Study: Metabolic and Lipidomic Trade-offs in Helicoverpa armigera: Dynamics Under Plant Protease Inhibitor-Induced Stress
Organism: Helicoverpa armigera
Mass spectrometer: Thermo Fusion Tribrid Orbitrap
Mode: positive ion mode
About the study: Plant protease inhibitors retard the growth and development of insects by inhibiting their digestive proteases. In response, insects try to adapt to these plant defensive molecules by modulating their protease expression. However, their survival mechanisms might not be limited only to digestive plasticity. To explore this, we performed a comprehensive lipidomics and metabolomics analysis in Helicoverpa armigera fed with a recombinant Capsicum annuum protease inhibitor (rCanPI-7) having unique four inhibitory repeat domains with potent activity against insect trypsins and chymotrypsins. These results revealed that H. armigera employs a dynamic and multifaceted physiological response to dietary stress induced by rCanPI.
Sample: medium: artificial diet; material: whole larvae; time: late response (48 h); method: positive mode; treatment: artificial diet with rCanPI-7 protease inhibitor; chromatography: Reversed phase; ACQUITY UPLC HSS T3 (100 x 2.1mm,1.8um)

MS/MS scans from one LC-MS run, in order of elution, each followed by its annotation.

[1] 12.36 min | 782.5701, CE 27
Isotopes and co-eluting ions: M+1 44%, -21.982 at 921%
86.0960 7 C5H12N+
146.9808 17 C2H5NaO4P+
184.0720 100
577.5151 8
599.4968 21
723.4880 8
782.5616 7 C42H82NNaO8P+ precursor
ID: Lipid PC 34:1 (C42H82NO8P, [M+Na]+), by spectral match. Belongs to phosphatidylcholine.

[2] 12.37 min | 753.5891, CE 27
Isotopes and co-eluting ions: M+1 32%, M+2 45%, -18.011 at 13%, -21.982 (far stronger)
86.0959 10 C5H12N+
120.9654 3
146.9808 9 C2H5NaO4P+
164.0071 7 C2H8NNaO4P+
570.5178 100 C36H69NNaO2+
590.5539 3
694.5095 67 C38H74NNaO6P+ (loss of C3H9N)
710.5122 10
753.5839 13 C41H83N2NaO6P+ precursor
ID: Lipid SM 36:1;O2 (C41H83N2O6P, [M+Na]+); chains and positions are not fixed.

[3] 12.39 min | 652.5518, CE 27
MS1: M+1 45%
81.0695 6 C6H9+
95.0851 9 C7H11+
109.1006 6 C8H13+
123.1161 5 C9H15+
239.2354 6 C16H31O+
245.2247 6 C18H29+
263.2352 12 C18H31O+
355.2819 67 C21H39O4+
379.2817 100 C23H39O4+
575.4999 29 C37H67O4+ (loss of C2H7NO2)
ID: Tentative composition C39H74NO6+.

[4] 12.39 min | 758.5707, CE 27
184.0721 100 C5H15NO4P+
185.0754 9
ID: C42H81NO8P+; most likely C42H80NO8P as [M+H]+. No structure assigned. Likely class: Glycerophospholipids.

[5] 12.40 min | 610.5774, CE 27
81.0695 5 C6H9+
83.0851 3
95.0851 9 C7H11+
97.1007 3
109.1006 6 C8H13+
121.1005 3
123.1161 4 C9H15+
208.2045 7 C14H26N+
222.2200 5 C15H28N+
224.2357 11 C15H30N+
236.2356 48 C16H30N+
239.2352 4 C16H31O+
245.2246 5 C18H29+
254.2460 6 C16H32NO+
263.2351 7 C18H31O+
313.2714 100 C19H37O3+
337.2713 76
339.2869 3
562.5521 4
574.5521 8 C38H72NO2+ (loss of 2 H2O)
575.4996 54
592.5623 4
ID: Ion formula C38H76NO4+; adduct and structure open.

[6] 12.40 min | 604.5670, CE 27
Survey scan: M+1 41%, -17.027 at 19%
217.1935 4 C16H25+
220.2044 49 C15H26N+
234.2199 100 C16H28N+
248.2354 3
586.5517 38 C39H72NO2+ (loss of H2O)
ID: Ion formula C39H74NO3+; adduct and structure open.

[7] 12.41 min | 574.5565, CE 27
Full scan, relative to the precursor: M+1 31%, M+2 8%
206.1889 4
234.2199 100 C16H28N+
556.5413 5 C38H70NO+ (loss of H2O)
ID: Ion formula C38H72NO2+; adduct and structure open.

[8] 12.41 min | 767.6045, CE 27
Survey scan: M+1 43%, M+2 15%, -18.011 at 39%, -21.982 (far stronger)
86.0959 11 C5H12N+
146.9808 9 C2H5NaO4P+
164.0073 5 C2H8NNaO4P+
584.5336 100 C37H71NNaO2+
708.5253 66 C39H76NNaO6P+ (loss of C3H9N)
767.5993 15 C42H85N2NaO6P+ precursor
ID: Lipid SM 37:1;O2 (C42H85N2O6P, [M+Na]+); chains and positions are not fixed. This ion alone may not settle the call.

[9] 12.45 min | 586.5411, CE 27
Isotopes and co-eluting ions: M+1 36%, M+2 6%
83.0851 3
95.0850 6 C7H11+
109.1006 4 C8H13+
239.2352 8 C16H31O+
285.2403 4
313.2713 87 C19H37O3+
341.3024 4
551.4995 100 C35H67O4+ (loss of H2O + NH3)
ID: Lipid: DG 16:0_16:0 (C35H68O5, [M+NH4]+).

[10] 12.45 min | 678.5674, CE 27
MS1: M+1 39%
81.0694 7 C6H9+
95.0850 8 C7H11+
97.1007 3
109.1005 6 C8H13+
117.0539 3
121.1004 5 C9H13+
123.1160 4 C9H15+
135.1159 5 C10H15+
149.1314 4
245.2245 5 C18H29+
263.2349 10 C18H31O+
265.2505 7 C18H33O+
379.2814 100 C23H39O4+
381.2970 64 C23H41O4+
601.5147 28 C39H69O4+ (loss of C2H7NO2)
ID: Tentative composition C41H76NO6+.

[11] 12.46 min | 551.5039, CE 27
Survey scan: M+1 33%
81.0695 9 C6H9+
83.0851 10 C6H11+
85.1007 10 C6H13+
95.0850 20 C7H11+
97.1007 8 C7H13+
99.1161 1
109.1006 14 C8H13+
111.1162 3 C8H15+
123.1161 9 C9H15+
125.1318 2 C9H17+
137.1316 4 C10H17+
151.1472 2 C11H19+
165.1631 1 C12H21+
211.2043 2 C14H27O+
221.2248 2 C16H29+
239.2352 14 C16H31O+
267.2664 1
551.4995 100 C35H67O4+ precursor
ID: Ion formula C35H67O4+; adduct and structure open. Likely class: Glycerolipids.

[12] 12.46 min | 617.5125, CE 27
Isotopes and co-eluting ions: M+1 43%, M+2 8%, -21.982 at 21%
305.2428 1 C18H34NaO2+
313.2713 2 C19H37O3+
335.2530 1 C19H36NaO3+
339.2869 2 C21H39O3+
361.2686 2 C21H38NaO3+
617.5072 100 C37H70NaO5+ precursor
ID: Ion formula C37H70NaO5+; adduct and structure open. Likely class: Glycerolipids.

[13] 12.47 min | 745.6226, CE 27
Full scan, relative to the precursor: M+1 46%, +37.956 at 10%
184.0721 100 C5H15NO4P+
ID: C42H86N2O6P+; most likely C42H85N2O6P as [M+H]+. No structure assigned.

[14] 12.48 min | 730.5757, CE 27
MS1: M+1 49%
81.0694 3
85.1007 5 C6H13+
95.0850 5 C7H11+
97.1006 3
109.1005 3
121.1004 4 C9H13+
135.1159 4 C10H15+
184.0720 19 C5H15NO4P+
265.2505 3
294.3133 7 C20H40N+
307.2972 6 C21H39O+
311.2556 3
339.2867 100 C21H39O3+
392.2895 27 C20H43NO4P+
589.5513 20 C39H73O3+
ID: Ion formula C41H81NO7P+; adduct and structure open. Likely class: Glycerophospholipids.

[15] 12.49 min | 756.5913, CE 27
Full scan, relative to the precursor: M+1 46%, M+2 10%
81.0695 4 C6H9+
95.0851 5 C7H11+
109.1006 4
121.1005 3
322.3447 7 C22H44N+
335.3289 6 C23H43O+
337.2715 100 C21H37O3+
420.3210 29 C22H47NO4P+
615.5675 4
ID: Ion formula C43H83NO7P+; adduct and structure open. Likely class: Glycerophospholipids.

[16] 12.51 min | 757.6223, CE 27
184.0722 100 C5H15NO4P+
337.2716 19 C21H37O3+
338.2749 18
420.3211 5 C22H47NO4P+
421.3245 5
ID: C43H86N2O6P+; most likely C43H85N2O6P as [M+H]+. No structure assigned. Likely class: Sphingolipids.

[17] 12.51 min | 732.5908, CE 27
85.1007 4 C6H13+
184.0720 100 C5H15NO4P+
185.0754 13
591.5668 18 C39H75O3+
ID: Ion formula C41H83NO7P+; adduct and structure open. Likely class: Glycerophospholipids.

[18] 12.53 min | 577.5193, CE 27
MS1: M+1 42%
81.0695 11 C6H9+
83.0851 11 C6H11+
85.1007 6 C6H13+
89.0591 1
93.0694 2 C7H9+
95.0850 22 C7H11+
97.1007 11 C7H13+
107.0850 2 C8H11+
109.1005 14 C8H13+
111.0797 1
111.1162 5 C8H15+
121.1004 7 C9H13+
123.1160 7 C9H15+
125.1317 2 C9H17+
133.0851 1
135.1160 7 C10H15+
137.1316 3 C10H17+
139.1107 1 C9H15O+
149.1314 4 C11H17+
151.1472 3 C11H19+
153.1261 1
163.1470 2 C12H19+
165.1627 2 C12H21+
177.1625 1
179.1782 1
207.1920 1
221.2246 1 C16H29+
234.2197 1
235.2233 1
239.2352 8 C16H31O+
247.2402 4 C18H31+
265.2507 10 C18H33O+
313.2714 2 C19H37O3+
577.5150 100 C37H69O4+ precursor
ID: Ion formula C37H69O4+; adduct and structure open. Likely class: Glycerolipids.
